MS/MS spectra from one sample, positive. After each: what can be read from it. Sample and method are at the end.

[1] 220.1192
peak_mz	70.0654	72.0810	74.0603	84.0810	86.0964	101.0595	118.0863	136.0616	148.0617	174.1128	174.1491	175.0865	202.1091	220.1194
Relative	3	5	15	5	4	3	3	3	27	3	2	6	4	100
ann	C4H8N+ (C6H6N4O lost)	C4H10N+ (C6H4N4O lost)	C3H8NO+ (C7H6N4 lost)	C5H10N+ (C5H4N4O lost)	-	-	-	C5H6N5+ (C5H8O lost)	C6H6N5+ (C4H8O lost)	-	-	-	C10H12N5+ (H2O lost)	C10H14N5O+ precursor
What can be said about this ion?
Composition C10H14N5O+; not identified further. Elutes at 0.4 min.

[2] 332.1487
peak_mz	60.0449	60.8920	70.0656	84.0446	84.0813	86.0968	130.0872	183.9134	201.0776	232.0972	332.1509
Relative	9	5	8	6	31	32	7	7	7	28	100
ann	C2H6NO+	-	C4H8N+	C4H6NO+	C5H10N+	C5H12N+	-	-	C12H11NO2+•	C13H14NO3+ (C5H8O2 lost)	C18H22NO5+ precursor
Best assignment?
Tentative composition C18H22NO5+. Elutes at 0.6 min.

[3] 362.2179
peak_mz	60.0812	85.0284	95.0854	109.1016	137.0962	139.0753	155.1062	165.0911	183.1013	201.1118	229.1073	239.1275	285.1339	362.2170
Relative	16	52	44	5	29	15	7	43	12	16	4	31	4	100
ann	C3H10N+	C4H5O2+	C7H11+	C8H13+	C9H13O+	C8H11O2+	C9H15O2+	C10H13O2+ (C7H19NO5 lost)	C10H15O3+ (C7H17NO4 lost)	C10H17O4+ (C7H15NO3 lost)	C11H17O5+ (C6H15NO2 lost)	-	C14H21O6+ (C3H11NO lost)	C17H32NO7+ precursor
What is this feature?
[M+H]+ of CAR 10:1;O3, C17H31NO7. Elutes at 2.2 min.

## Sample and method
Organism or sample type: Mus musculus
Instrument: Q Exactive
Study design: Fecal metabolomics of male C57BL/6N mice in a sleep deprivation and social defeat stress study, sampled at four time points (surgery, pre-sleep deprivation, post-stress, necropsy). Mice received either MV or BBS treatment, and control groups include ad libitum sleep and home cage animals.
Sample metadata: method: C18 reverse phase, positive mode, Q Exactive; material: stool; strain: C57BL/6N; time: surgery; latitude and longitude as deposited: 42.06 N, 87.67 W; treatment: MV; sleep: ad libitum; extract: methanol-water (1:1)
Data set: ONR Primary - Stool
Keywords: sleep, GNPS, ONR, Stool, Metabolomics
